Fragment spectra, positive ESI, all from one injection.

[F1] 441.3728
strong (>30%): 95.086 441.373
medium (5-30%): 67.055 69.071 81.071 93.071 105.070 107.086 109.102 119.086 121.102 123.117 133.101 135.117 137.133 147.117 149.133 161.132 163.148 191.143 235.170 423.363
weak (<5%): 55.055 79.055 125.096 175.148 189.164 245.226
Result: Ion formula C30H49O2+; adduct and structure open. Likely class: Prenol lipids. Collision energy 27.5.
Peak assignments: m/z 441.373 C30H49O2+ precursor | m/z 423.363 C30H47O+ loss of H2O | m/z 245.226 C18H29+ | m/z 235.170 C15H23O2+ | m/z 191.143 C13H19O+ | m/z 189.164 C14H21+ | m/z 175.148 C13H19+ | m/z 163.148 C12H19+ | m/z 161.132 C12H17+ | m/z 149.133 C11H17+ | m/z 147.117 C11H15+ | m/z 137.133 C10H17+ | m/z 135.117 C10H15+ | m/z 133.101 C10H13+ | m/z 125.096 C8H13O+ | m/z 123.117 C9H15+ | m/z 121.102 C9H13+ | m/z 119.086 C9H11+ | m/z 109.102 C8H13+ | m/z 107.086 C8H11+ | m/z 105.070 C8H9+ | m/z 95.086 C7H11+ | m/z 93.071 C7H9+ | m/z 81.071 C6H9+ | m/z 79.055 C6H7+ | m/z 69.071 C5H9+ | m/z 67.055 C5H7+ | m/z 55.055 C4H7+

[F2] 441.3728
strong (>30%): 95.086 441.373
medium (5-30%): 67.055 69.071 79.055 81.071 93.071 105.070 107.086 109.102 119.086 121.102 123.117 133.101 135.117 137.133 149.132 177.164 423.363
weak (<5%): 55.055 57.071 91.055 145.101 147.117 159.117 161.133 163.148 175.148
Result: Ion formula C30H49O2+; adduct and structure open. Likely class: Prenol lipids. Collision energy 27.5.
Peak assignments: m/z 441.373 C30H49O2+ precursor | m/z 423.363 C30H47O+ loss of H2O | m/z 177.164 C13H21+ | m/z 175.148 C13H19+ | m/z 163.148 C12H19+ | m/z 161.133 C12H17+ | m/z 159.117 C12H15+ | m/z 149.132 C11H17+ | m/z 147.117 C11H15+ | m/z 145.101 C11H13+ | m/z 137.133 C10H17+ | m/z 135.117 C10H15+ | m/z 133.101 C10H13+ | m/z 123.117 C9H15+ | m/z 121.102 C9H13+ | m/z 119.086 C9H11+ | m/z 109.102 C8H13+ | m/z 107.086 C8H11+ | m/z 105.070 C8H9+ | m/z 95.086 C7H11+ | m/z 93.071 C7H9+ | m/z 91.055 C7H7+ | m/z 81.071 C6H9+ | m/z 79.055 C6H7+ | m/z 69.071 C5H9+ | m/z 67.055 C5H7+ | m/z 57.071 C4H9+ | m/z 55.055 C4H7+
Candidates for C30H48O2 [M+H]+, with the chance of each: allobetulone, CC1(C)CCC23CCC4(C)C(CCC5C6(C)CCC(=O)C(C)(C)C6CCC54C)C2C1OC3 0.08 | Betulinaldehyde, C=C(C)C1CCC2(C=O)CCC3(C)C(CCC4C5(C)CCC(O)C(C)(C)C5CCC43C)C12 0.04 | CC1(C)CCC23CCC4(C)C(CCC5C6(C)C(=O)CCC(C)(C)C6CCC54C)C2C1OC3 0.04 | C=C(C=O)C1CCC2(C)CCC3(C)C(CCC4C5(C)CCC(O)C(C)(C)C5CCC43C)C12 0.03 | none of these 0.81

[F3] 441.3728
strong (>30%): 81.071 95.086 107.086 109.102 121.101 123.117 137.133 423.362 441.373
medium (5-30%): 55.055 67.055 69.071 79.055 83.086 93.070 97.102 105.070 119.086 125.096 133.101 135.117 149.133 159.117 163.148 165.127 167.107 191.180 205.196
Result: Ion formula C30H49O2+; adduct and structure open. Likely class: Prenol lipids. Collision energy 27.5.
Peak assignments: m/z 441.373 C30H49O2+ precursor | m/z 423.362 C30H47O+ loss of H2O | m/z 205.196 C15H25+ | m/z 191.180 C14H23+ | m/z 167.107 C10H15O2+ | m/z 165.127 C11H17O+ | m/z 163.148 C12H19+ | m/z 159.117 C12H15+ | m/z 149.133 C11H17+ | m/z 137.133 C10H17+ | m/z 135.117 C10H15+ | m/z 133.101 C10H13+ | m/z 125.096 C8H13O+ | m/z 123.117 C9H15+ | m/z 121.101 C9H13+ | m/z 119.086 C9H11+ | m/z 109.102 C8H13+ | m/z 107.086 C8H11+ | m/z 105.070 C8H9+ | m/z 97.102 C7H13+ | m/z 95.086 C7H11+ | m/z 93.070 C7H9+ | m/z 83.086 C6H11+ | m/z 81.071 C6H9+ | m/z 79.055 C6H7+ | m/z 69.071 C5H9+ | m/z 67.055 C5H7+ | m/z 55.055 C4H7+

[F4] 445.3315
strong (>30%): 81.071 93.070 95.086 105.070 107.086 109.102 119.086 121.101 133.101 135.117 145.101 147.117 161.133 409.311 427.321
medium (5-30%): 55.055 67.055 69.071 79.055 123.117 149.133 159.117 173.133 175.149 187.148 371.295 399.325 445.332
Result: Ion formula C28H45O4+; adduct and structure open. Collision energy 27.5.
Peak assignments: m/z 445.332 C28H45O4+ precursor | m/z 427.321 C28H43O3+ loss of H2O | m/z 409.311 C28H41O2+ loss of 2 H2O | m/z 371.295 C25H39O2+ loss of C3H6O2 | m/z 187.148 C14H19+ | m/z 175.149 C13H19+ | m/z 173.133 C13H17+ | m/z 161.133 C12H17+ | m/z 159.117 C12H15+ | m/z 149.133 C11H17+ | m/z 147.117 C11H15+ | m/z 145.101 C11H13+ | m/z 135.117 C10H15+ | m/z 133.101 C10H13+ | m/z 123.117 C9H15+ | m/z 121.101 C9H13+ | m/z 119.086 C9H11+ | m/z 109.102 C8H13+ | m/z 107.086 C8H11+ | m/z 105.070 C8H9+ | m/z 95.086 C7H11+ | m/z 93.070 C7H9+ | m/z 81.071 C6H9+ | m/z 79.055 C6H7+ | m/z 69.071 C5H9+ | m/z 67.055 C5H7+ | m/z 55.055 C4H7+

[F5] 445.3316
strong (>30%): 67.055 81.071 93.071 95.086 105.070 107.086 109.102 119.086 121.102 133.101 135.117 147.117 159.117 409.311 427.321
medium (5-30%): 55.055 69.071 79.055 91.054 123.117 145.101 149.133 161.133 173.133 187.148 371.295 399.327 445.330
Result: Ion formula C28H45O4+; adduct and structure open. Collision energy 27.5.
Peak assignments: m/z 445.330 C28H45O4+ precursor | m/z 427.321 C28H43O3+ loss of H2O | m/z 409.311 C28H41O2+ loss of 2 H2O | m/z 399.327 C27H43O2+ loss of CH2O2 | m/z 371.295 C25H39O2+ loss of C3H6O2 | m/z 187.148 C14H19+ | m/z 173.133 C13H17+ | m/z 161.133 C12H17+ | m/z 159.117 C12H15+ | m/z 149.133 C11H17+ | m/z 147.117 C11H15+ | m/z 145.101 C11H13+ | m/z 135.117 C10H15+ | m/z 133.101 C10H13+ | m/z 123.117 C9H15+ | m/z 121.102 C9H13+ | m/z 119.086 C9H11+ | m/z 109.102 C8H13+ | m/z 107.086 C8H11+ | m/z 105.070 C8H9+ | m/z 95.086 C7H11+ | m/z 93.071 C7H9+ | m/z 91.054 C7H7+ | m/z 81.071 C6H9+ | m/z 79.055 C6H7+ | m/z 69.071 C5H9+ | m/z 67.055 C5H7+ | m/z 55.055 C4H7+

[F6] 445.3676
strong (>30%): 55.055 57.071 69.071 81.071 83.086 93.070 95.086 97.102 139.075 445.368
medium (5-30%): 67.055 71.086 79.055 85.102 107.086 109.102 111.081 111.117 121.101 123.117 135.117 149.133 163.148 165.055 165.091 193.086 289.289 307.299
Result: Ion formula C29H49O3+; adduct and structure open. Collision energy 27.5.
Peak assignments: m/z 445.368 C29H49O3+ precursor | m/z 193.086 C11H13O3+ | m/z 165.091 C10H13O2+ | m/z 165.055 C9H9O3+ | m/z 163.148 C12H19+ | m/z 149.133 C11H17+ | m/z 139.075 C8H11O2+ | m/z 135.117 C10H15+ | m/z 123.117 C9H15+ | m/z 121.101 C9H13+ | m/z 111.117 C8H15+ | m/z 111.081 C7H11O+ | m/z 109.102 C8H13+ | m/z 107.086 C8H11+ | m/z 97.102 C7H13+ | m/z 95.086 C7H11+ | m/z 93.070 C7H9+ | m/z 85.102 C6H13+ | m/z 83.086 C6H11+ | m/z 81.071 C6H9+ | m/z 79.055 C6H7+ | m/z 71.086 C5H11+ | m/z 69.071 C5H9+ | m/z 67.055 C5H7+ | m/z 57.071 C4H9+ | m/z 55.055 C4H7+
Candidates for C29H48O3 [M+H]+, with the chance of each: Cc1c(C)c2c(c(C=O)c1O)CCC(C)(CCCC(C)CCCC(C)CCCC(C)C)O2 0.08 | CC(=CCC1=C(C)C(=O)C2(C)OC2(C)C1=O)CCCC(C)CCCC(C)CCCC(C)C 0.04 | none of these 0.88

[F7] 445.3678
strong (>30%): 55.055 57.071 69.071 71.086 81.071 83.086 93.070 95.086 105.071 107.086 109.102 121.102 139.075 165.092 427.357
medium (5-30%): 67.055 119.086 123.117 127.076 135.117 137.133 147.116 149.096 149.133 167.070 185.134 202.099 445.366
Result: C29H49O3+; most likely C29H48O3 as [M+H]+. No structure assigned. Collision energy 27.5.
Peak assignments: m/z 445.366 C29H49O3+ precursor | m/z 427.357 C29H47O2+ loss of H2O | m/z 202.099 C13H14O2+• | m/z 185.134 C14H17+ | m/z 167.070 C9H11O3+ | m/z 165.092 C10H13O2+ | m/z 149.133 C11H17+ | m/z 149.096 C10H13O+ | m/z 147.116 C11H15+ | m/z 139.075 C8H11O2+ | m/z 137.133 C10H17+ | m/z 135.117 C10H15+ | m/z 127.076 C7H11O2+ | m/z 123.117 C9H15+ | m/z 121.102 C9H13+ | m/z 119.086 C9H11+ | m/z 109.102 C8H13+ | m/z 107.086 C8H11+ | m/z 105.071 C8H9+ | m/z 95.086 C7H11+ | m/z 93.070 C7H9+ | m/z 83.086 C6H11+ | m/z 81.071 C6H9+ | m/z 71.086 C5H11+ | m/z 69.071 C5H9+ | m/z 67.055 C5H7+ | m/z 57.071 C4H9+ | m/z 55.055 C4H7+
Candidates for C29H48O3 [M+H]+, with the chance of each: CC(=CCC1=C(C)C(=O)C2(C)OC2(C)C1=O)CCCC(C)CCCC(C)CCCC(C)C 0.07 | b-hydroxy-4b-methyl-5a-cholest-7-ene-4a-carboxylate, CC(C)CCCC(C)C1CCC2C3=CCC4C(C)(CCC(O)C4(C)C(=O)O)C3CCC21C 0.05 | CC(C)=CCCC(C)CCCC(C)CCCC(C)(O)CCC1=C(C)C(=O)C(C)=C(C)C1=O 0.05 | none of these 0.83

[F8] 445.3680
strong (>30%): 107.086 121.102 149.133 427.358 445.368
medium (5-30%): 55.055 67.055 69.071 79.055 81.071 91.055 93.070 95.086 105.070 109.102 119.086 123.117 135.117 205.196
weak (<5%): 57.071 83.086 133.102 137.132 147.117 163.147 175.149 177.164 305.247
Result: Ion formula C29H49O3+; adduct and structure open. Collision energy 27.5.
Peak assignments: m/z 445.368 C29H49O3+ precursor | m/z 427.358 C29H47O2+ loss of H2O | m/z 205.196 C15H25+ | m/z 149.133 C11H17+ | m/z 137.132 C10H17+ | m/z 135.117 C10H15+ | m/z 123.117 C9H15+ | m/z 121.102 C9H13+ | m/z 119.086 C9H11+ | m/z 109.102 C8H13+ | m/z 107.086 C8H11+ | m/z 105.070 C8H9+ | m/z 95.086 C7H11+ | m/z 93.070 C7H9+ | m/z 91.055 C7H7+ | m/z 81.071 C6H9+ | m/z 79.055 C6H7+ | m/z 69.071 C5H9+ | m/z 67.055 C5H7+ | m/z 55.055 C4H7+

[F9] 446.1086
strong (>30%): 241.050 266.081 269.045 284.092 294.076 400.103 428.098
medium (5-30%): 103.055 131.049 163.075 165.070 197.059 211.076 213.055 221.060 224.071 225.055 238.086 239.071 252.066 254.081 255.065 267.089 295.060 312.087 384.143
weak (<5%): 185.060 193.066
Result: Ion formula C21H20NO10+; adduct and structure open. Collision energy 27.5.
Peak assignments: m/z 428.098 C21H18NO9+ loss of H2O | m/z 400.103 C20H18NO8+ loss of CH2O2 | m/z 312.087 C17H14NO5+ | m/z 295.060 C17H11O5+ | m/z 294.076 C17H12NO4+ | m/z 284.092 C16H14NO4+ | m/z 269.045 C15H9O5+ | m/z 267.089 C16H13NO3+• | m/z 266.081 C16H12NO3+ | m/z 255.065 C15H11O4+ | m/z 252.066 C15H10NO3+ | m/z 241.050 C14H9O4+ | m/z 239.071 C15H11O3+ | m/z 238.086 C15H12NO2+ | m/z 225.055 C14H9O3+ | m/z 224.071 C14H10NO2+ | m/z 221.060 C15H9O2+ | m/z 213.055 C13H9O3+ | m/z 211.076 C14H11O2+ | m/z 193.066 C14H9O+ | m/z 185.060 C12H9O2+ | m/z 165.070 C13H9+ | m/z 163.075 C10H11O2+ | m/z 131.049 C9H7O+ | m/z 103.055 C8H7+

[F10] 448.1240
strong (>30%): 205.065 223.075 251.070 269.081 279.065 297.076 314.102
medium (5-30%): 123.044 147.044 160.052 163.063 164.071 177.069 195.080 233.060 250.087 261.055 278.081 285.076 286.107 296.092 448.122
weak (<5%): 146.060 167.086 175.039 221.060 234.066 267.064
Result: Ion formula probably C21H22NO10+. Collision energy 27.5.
Peak assignments: m/z 448.122 C21H22NO10+ precursor | m/z 314.102 C17H16NO5+ | m/z 297.076 C17H13O5+ | m/z 296.092 C17H14NO4+ | m/z 286.107 C16H16NO4+ | m/z 285.076 C16H13O5+ | m/z 279.065 C17H11O4+ | m/z 278.081 C17H12NO3+ | m/z 269.081 C16H13O4+ | m/z 251.070 C16H11O3+ | m/z 250.087 C16H12NO2+ | m/z 233.060 C16H9O2+ | m/z 223.075 C15H11O2+ | m/z 205.065 C15H9O+ | m/z 195.080 C14H11O+ | m/z 164.071 C9H10NO2+ | m/z 147.044 C9H7O2+ | m/z 123.044 C7H7O2+

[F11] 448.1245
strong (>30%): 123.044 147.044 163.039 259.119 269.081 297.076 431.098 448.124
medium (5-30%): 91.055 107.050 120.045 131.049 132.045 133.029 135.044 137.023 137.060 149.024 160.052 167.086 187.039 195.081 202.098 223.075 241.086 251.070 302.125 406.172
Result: Ion formula C21H22NO10+; adduct and structure open. Collision energy 27.5.
Peak assignments: m/z 448.124 C21H22NO10+ precursor | m/z 431.098 C21H19O10+ loss of NH3 | m/z 297.076 C17H13O5+ | m/z 269.081 C16H13O4+ | m/z 251.070 C16H11O3+ | m/z 241.086 C15H13O3+ | m/z 223.075 C15H11O2+ | m/z 195.081 C14H11O+ | m/z 187.039 C11H7O3+ | m/z 167.086 C13H11+ | m/z 163.039 C9H7O3+ | m/z 160.052 C10H8O2+• | m/z 149.024 C8H5O3+ | m/z 147.044 C9H7O2+ | m/z 137.060 C8H9O2+ | m/z 137.023 C7H5O3+ | m/z 135.044 C8H7O2+ | m/z 133.029 C8H5O2+ | m/z 131.049 C9H7O+ | m/z 123.044 C7H7O2+ | m/z 107.050 C7H7O+ | m/z 91.055 C7H7+

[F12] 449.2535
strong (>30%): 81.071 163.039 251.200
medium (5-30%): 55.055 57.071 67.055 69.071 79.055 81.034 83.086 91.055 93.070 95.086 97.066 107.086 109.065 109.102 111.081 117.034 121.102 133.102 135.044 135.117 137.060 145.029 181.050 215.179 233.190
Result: Ion formula C25H37O7+; adduct and structure open. Collision energy 27.5.
Peak assignments: m/z 251.200 C16H27O2+ | m/z 233.190 C16H25O+ | m/z 215.179 C16H23+ | m/z 181.050 C9H9O4+ | m/z 163.039 C9H7O3+ | m/z 145.029 C9H5O2+ | m/z 137.060 C8H9O2+ | m/z 135.117 C10H15+ | m/z 135.044 C8H7O2+ | m/z 133.102 C10H13+ | m/z 121.102 C9H13+ | m/z 117.034 C8H5O+ | m/z 111.081 C7H11O+ | m/z 109.102 C8H13+ | m/z 109.065 C7H9O+ | m/z 107.086 C8H11+ | m/z 97.066 C6H9O+ | m/z 95.086 C7H11+ | m/z 93.070 C7H9+ | m/z 91.055 C7H7+ | m/z 83.086 C6H11+ | m/z 81.071 C6H9+ | m/z 81.034 C5H5O+ | m/z 79.055 C6H7+ | m/z 69.071 C5H9+ | m/z 67.055 C5H7+ | m/z 57.071 C4H9+ | m/z 55.055 C4H7+

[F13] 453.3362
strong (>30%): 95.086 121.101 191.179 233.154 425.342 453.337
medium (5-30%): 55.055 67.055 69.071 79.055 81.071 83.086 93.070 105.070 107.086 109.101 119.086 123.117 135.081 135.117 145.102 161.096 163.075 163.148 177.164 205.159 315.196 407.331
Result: Ion formula C30H45O3+; adduct and structure open. Likely class: Prenol lipids. Collision energy 27.5.
Peak assignments: m/z 453.337 C30H45O3+ precursor | m/z 425.342 C29H45O2+ loss of CO | m/z 407.331 C29H43O+ loss of CH2O2 | m/z 315.196 C20H27O3+ | m/z 233.154 C15H21O2+ | m/z 205.159 C14H21O+ | m/z 191.179 C14H23+ | m/z 177.164 C13H21+ | m/z 163.148 C12H19+ | m/z 163.075 C10H11O2+ | m/z 161.096 C11H13O+ | m/z 145.102 C11H13+ | m/z 135.117 C10H15+ | m/z 135.081 C9H11O+ | m/z 123.117 C9H15+ | m/z 121.101 C9H13+ | m/z 119.086 C9H11+ | m/z 109.101 C8H13+ | m/z 107.086 C8H11+ | m/z 105.070 C8H9+ | m/z 95.086 C7H11+ | m/z 93.070 C7H9+ | m/z 83.086 C6H11+ | m/z 81.071 C6H9+ | m/z 79.055 C6H7+ | m/z 69.071 C5H9+ | m/z 67.055 C5H7+ | m/z 55.055 C4H7+

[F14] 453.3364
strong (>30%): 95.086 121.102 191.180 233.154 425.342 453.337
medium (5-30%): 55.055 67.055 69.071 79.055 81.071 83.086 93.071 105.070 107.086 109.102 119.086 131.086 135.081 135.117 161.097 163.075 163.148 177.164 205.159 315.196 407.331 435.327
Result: Ion formula C30H45O3+; adduct and structure open. Likely class: Prenol lipids. Collision energy 27.5.
Peak assignments: m/z 453.337 C30H45O3+ precursor | m/z 435.327 C30H43O2+ loss of H2O | m/z 425.342 C29H45O2+ loss of CO | m/z 407.331 C29H43O+ loss of CH2O2 | m/z 315.196 C20H27O3+ | m/z 233.154 C15H21O2+ | m/z 205.159 C14H21O+ | m/z 191.180 C14H23+ | m/z 177.164 C13H21+ | m/z 163.148 C12H19+ | m/z 163.075 C10H11O2+ | m/z 161.097 C11H13O+ | m/z 135.117 C10H15+ | m/z 135.081 C9H11O+ | m/z 131.086 C10H11+ | m/z 121.102 C9H13+ | m/z 119.086 C9H11+ | m/z 109.102 C8H13+ | m/z 107.086 C8H11+ | m/z 105.070 C8H9+ | m/z 95.086 C7H11+ | m/z 93.071 C7H9+ | m/z 83.086 C6H11+ | m/z 81.071 C6H9+ | m/z 79.055 C6H7+ | m/z 69.071 C5H9+ | m/z 67.055 C5H7+ | m/z 55.055 C4H7+

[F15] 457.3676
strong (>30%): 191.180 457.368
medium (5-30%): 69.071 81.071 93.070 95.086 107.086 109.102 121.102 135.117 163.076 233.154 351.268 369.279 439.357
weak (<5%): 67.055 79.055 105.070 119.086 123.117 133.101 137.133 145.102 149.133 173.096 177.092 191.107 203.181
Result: C30H49O3+; most likely C30H48O3 as [M+H]+. No structure assigned. Collision energy 27.5.
Peak assignments: m/z 457.368 C30H49O3+ precursor | m/z 439.357 C30H47O2+ loss of H2O | m/z 369.279 C25H37O2+ loss of C5H12O | m/z 233.154 C15H21O2+ | m/z 191.180 C14H23+ | m/z 163.076 C10H11O2+ | m/z 149.133 C11H17+ | m/z 137.133 C10H17+ | m/z 135.117 C10H15+ | m/z 121.102 C9H13+ | m/z 119.086 C9H11+ | m/z 109.102 C8H13+ | m/z 107.086 C8H11+ | m/z 105.070 C8H9+ | m/z 95.086 C7H11+ | m/z 93.070 C7H9+ | m/z 81.071 C6H9+ | m/z 69.071 C5H9+
Candidates for C30H48O3 [M+H]+, with the chance of each: Katonic acid, CC1(C(=O)O)CCC2(C)CCC3(C)C(=CCC4C5(C)CCC(O)C(C)(C)C5CCC43C)C2C1 0.27 | Oleanolic acid, CC1(C)CCC2(C(=O)O)CCC3(C)C(=CCC4C5(C)CCC(O)C(C)(C)C5CCC43C)C2C1 0.04 | 28-oxoallobetulin, CC1(C)CCC23CCC4(C)C(CCC5C6(C)CCC(O)C(C)(C)C6CCC54C)C2C1OC3=O 0.04 | none of these 0.65

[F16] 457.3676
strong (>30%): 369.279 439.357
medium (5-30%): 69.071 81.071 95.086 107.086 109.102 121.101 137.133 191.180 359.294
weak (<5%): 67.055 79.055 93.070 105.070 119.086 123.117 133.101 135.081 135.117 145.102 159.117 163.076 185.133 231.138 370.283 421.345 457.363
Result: Ion formula C30H49O3+; adduct and structure open. Collision energy 27.5.
Peak assignments: m/z 439.357 C30H47O2+ loss of H2O | m/z 369.279 C25H37O2+ loss of C5H12O | m/z 359.294 C24H39O2+ loss of C6H10O | m/z 191.180 C14H23+ | m/z 185.133 C14H17+ | m/z 137.133 C10H17+ | m/z 135.117 C10H15+ | m/z 121.101 C9H13+ | m/z 119.086 C9H11+ | m/z 109.102 C8H13+ | m/z 107.086 C8H11+ | m/z 95.086 C7H11+ | m/z 93.070 C7H9+ | m/z 81.071 C6H9+ | m/z 69.071 C5H9+

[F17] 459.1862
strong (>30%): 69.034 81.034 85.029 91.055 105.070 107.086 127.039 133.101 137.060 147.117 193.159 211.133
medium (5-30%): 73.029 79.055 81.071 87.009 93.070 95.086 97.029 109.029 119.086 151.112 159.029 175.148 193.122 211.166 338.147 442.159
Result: C21H31O11+; most likely C21H30O11 as [M+H]+. No structure assigned. Collision energy 27.5.
Peak assignments: m/z 211.133 C12H19O3+ | m/z 193.159 C13H21O+ | m/z 193.122 C12H17O2+ | m/z 175.148 C13H19+ | m/z 159.029 C6H7O5+ | m/z 151.112 C10H15O+ | m/z 147.117 C11H15+ | m/z 137.060 C8H9O2+ | m/z 133.101 C10H13+ | m/z 127.039 C6H7O3+ | m/z 119.086 C9H11+ | m/z 109.029 C6H5O2+ | m/z 107.086 C8H11+ | m/z 105.070 C8H9+ | m/z 97.029 C5H5O2+ | m/z 95.086 C7H11+ | m/z 93.070 C7H9+ | m/z 91.055 C7H7+ | m/z 87.009 C3H3O3+ | m/z 85.029 C4H5O2+ | m/z 81.071 C6H9+ | m/z 81.034 C5H5O+ | m/z 79.055 C6H7+ | m/z 73.029 C3H5O2+ | m/z 69.034 C4H5O+

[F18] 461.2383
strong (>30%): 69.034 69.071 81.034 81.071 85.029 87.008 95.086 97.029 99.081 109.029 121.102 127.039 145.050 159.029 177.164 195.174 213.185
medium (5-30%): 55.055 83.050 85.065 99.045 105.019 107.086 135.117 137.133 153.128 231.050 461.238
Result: Ion formula C22H37O10+; adduct and structure open. Collision energy 27.5.
Peak assignments: m/z 461.238 C22H37O10+ precursor | m/z 231.050 C9H11O7+ | m/z 213.185 C13H25O2+ | m/z 195.174 C13H23O+ | m/z 177.164 C13H21+ | m/z 159.029 C6H7O5+ | m/z 153.128 C10H17O+ | m/z 145.050 C6H9O4+ | m/z 137.133 C10H17+ | m/z 135.117 C10H15+ | m/z 127.039 C6H7O3+ | m/z 121.102 C9H13+ | m/z 109.029 C6H5O2+ | m/z 107.086 C8H11+ | m/z 105.019 C3H5O4+ | m/z 99.081 C6H11O+ | m/z 99.045 C5H7O2+ | m/z 97.029 C5H5O2+ | m/z 95.086 C7H11+ | m/z 87.008 C3H3O3+ | m/z 85.065 C5H9O+ | m/z 85.029 C4H5O2+ | m/z 83.050 C5H7O+ | m/z 81.071 C6H9+ | m/z 81.034 C5H5O+ | m/z 69.071 C5H9+ | m/z 69.034 C4H5O+ | m/z 55.055 C4H7+

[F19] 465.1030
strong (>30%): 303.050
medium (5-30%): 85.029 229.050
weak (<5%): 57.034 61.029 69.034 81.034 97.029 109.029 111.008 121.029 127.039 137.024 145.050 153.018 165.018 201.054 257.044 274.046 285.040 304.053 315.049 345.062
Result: Putatively Hyperoside (C21H20O12, [M+H]+): C(O)C1OC(Oc2c(-c3ccc(O)c(O)c3)oc3cc(O)cc(O)c3c2=O)C(O)C(O)C1O The isomer Isoquercitroside (O=c1c(OC2OC(C(O)CO)C(O)C2O)c(-c2ccc(O)c(O)c2)oc2cc(O)cc(O)c12) fits about as well. Compound class: Phenylpropanoids and polyketides > Flavonoids. Collision energy 27.5.
Peak assignments: m/z 303.050 C15H11O7+ | m/z 285.040 C15H9O6+ | m/z 257.044 C14H9O5+ | m/z 229.050 C13H9O4+ | m/z 201.054 C12H9O3+ | m/z 165.018 C8H5O4+ | m/z 153.018 C7H5O4+ | m/z 145.050 C6H9O4+ | m/z 137.024 C7H5O3+ | m/z 127.039 C6H7O3+ | m/z 121.029 C7H5O2+ | m/z 111.008 C5H3O3+ | m/z 109.029 C6H5O2+ | m/z 97.029 C5H5O2+ | m/z 85.029 C4H5O2+ | m/z 81.034 C5H5O+ | m/z 69.034 C4H5O+ | m/z 61.029 C2H5O2+ | m/z 57.034 C3H5O+

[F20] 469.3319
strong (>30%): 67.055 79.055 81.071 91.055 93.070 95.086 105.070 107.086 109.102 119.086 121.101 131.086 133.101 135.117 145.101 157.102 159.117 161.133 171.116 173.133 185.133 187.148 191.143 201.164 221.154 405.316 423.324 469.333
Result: C30H45O4+; most likely C30H44O4 as [M+H]+. No structure assigned. Likely class: Prenol lipids. Collision energy 27.5.
Peak assignments: m/z 469.333 C30H45O4+ precursor | m/z 405.316 C29H41O+ loss of CH2O2 + H2O | m/z 221.154 C14H21O2+ | m/z 201.164 C15H21+ | m/z 191.143 C13H19O+ | m/z 187.148 C14H19+ | m/z 185.133 C14H17+ | m/z 173.133 C13H17+ | m/z 171.116 C13H15+ | m/z 161.133 C12H17+ | m/z 159.117 C12H15+ | m/z 157.102 C12H13+ | m/z 145.101 C11H13+ | m/z 135.117 C10H15+ | m/z 133.101 C10H13+ | m/z 131.086 C10H11+ | m/z 121.101 C9H13+ | m/z 119.086 C9H11+ | m/z 109.102 C8H13+ | m/z 107.086 C8H11+ | m/z 105.070 C8H9+ | m/z 95.086 C7H11+ | m/z 93.070 C7H9+ | m/z 91.055 C7H7+ | m/z 81.071 C6H9+ | m/z 79.055 C6H7+ | m/z 67.055 C5H7+
Candidates for C30H44O4 [M+H]+, with the chance of each: CC1(C(=O)O)CCC2(C)CCC3(C)C(=C2C1)CC(=O)C1C2(C)CCC(=O)C(C)(C)C2CCC13C 0.08 | CC1(C)CCC23CCC4(C)C(CCC5C6(C)CC(=O)C(=O)C(C)(C)C6CCC54C)C2C1OC3=O 0.03 | none of these 0.89

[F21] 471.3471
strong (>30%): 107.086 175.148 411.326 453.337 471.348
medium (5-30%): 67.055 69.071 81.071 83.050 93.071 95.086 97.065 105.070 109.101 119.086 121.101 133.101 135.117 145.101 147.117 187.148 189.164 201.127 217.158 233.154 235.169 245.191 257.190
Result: C30H47O4+; most likely C30H46O4 as [M+H]+. No structure assigned. Collision energy 27.5.
Peak assignments: m/z 471.348 C30H47O4+ precursor | m/z 453.337 C30H45O3+ loss of H2O | m/z 411.326 C28H43O2+ loss of C2H4O2 | m/z 257.190 C18H25O+ | m/z 245.191 C17H25O+ | m/z 235.169 C15H23O2+ | m/z 233.154 C15H21O2+ | m/z 201.127 C14H17O+ | m/z 189.164 C14H21+ | m/z 187.148 C14H19+ | m/z 175.148 C13H19+ | m/z 147.117 C11H15+ | m/z 145.101 C11H13+ | m/z 135.117 C10H15+ | m/z 133.101 C10H13+ | m/z 121.101 C9H13+ | m/z 119.086 C9H11+ | m/z 109.101 C8H13+ | m/z 107.086 C8H11+ | m/z 105.070 C8H9+ | m/z 97.065 C6H9O+ | m/z 95.086 C7H11+ | m/z 93.071 C7H9+ | m/z 83.050 C5H7O+ | m/z 81.071 C6H9+ | m/z 69.071 C5H9+ | m/z 67.055 C5H7+
Candidates for C30H46O4 [M+H]+, with the chance of each: enoxolone, CC1(C(=O)O)CCC2(C)CCC3(C)C(=CC(=O)C4C5(C)CCC(O)C(C)(C)C5CCC43C)C2C1 0.30 | COC(=O)C1(C)CCC2(C)CCC3(C)C(=CC(=O)C4C5(C)CCC(O)C(C)C5CCC43C)C2C1 0.13 | COC(=O)C1(C)CCC2(C)CCC3(C)C(=CC(=O)C4C3CCC3C(C)(C)C(O)CCC43C)C2C1 0.08 | COC(=O)C1(C)CCC2(C)CCC3C(=CC(=O)C4C3(C)CCC3C(C)(C)C(O)CCC34C)C2C1 0.07 | none of these 0.42

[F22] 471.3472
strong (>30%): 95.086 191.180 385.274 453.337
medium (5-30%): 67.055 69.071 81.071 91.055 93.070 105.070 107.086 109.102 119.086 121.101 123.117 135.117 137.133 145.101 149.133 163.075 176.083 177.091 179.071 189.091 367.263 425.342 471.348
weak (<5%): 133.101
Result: Ion formula C30H47O4+; adduct and structure open. Collision energy 27.5.
Peak assignments: m/z 471.348 C30H47O4+ precursor | m/z 453.337 C30H45O3+ loss of H2O | m/z 425.342 C29H45O2+ loss of CH2O2 | m/z 385.274 C25H37O3+ loss of C5H10O | m/z 367.263 C25H35O2+ | m/z 191.180 C14H23+ | m/z 189.091 C12H13O2+ | m/z 179.071 C10H11O3+ | m/z 177.091 C11H13O2+ | m/z 163.075 C10H11O2+ | m/z 149.133 C11H17+ | m/z 145.101 C11H13+ | m/z 137.133 C10H17+ | m/z 135.117 C10H15+ | m/z 133.101 C10H13+ | m/z 123.117 C9H15+ | m/z 121.101 C9H13+ | m/z 119.086 C9H11+ | m/z 109.102 C8H13+ | m/z 107.086 C8H11+ | m/z 105.070 C8H9+ | m/z 95.086 C7H11+ | m/z 93.070 C7H9+ | m/z 91.055 C7H7+ | m/z 81.071 C6H9+ | m/z 69.071 C5H9+ | m/z 67.055 C5H7+

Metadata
Study organism: Adiantum capillus-veneris
Instrument: Q Exactive
Study: Reference metabolome of Adiantum capillus-veneris, several tissues, redundant spectra removed
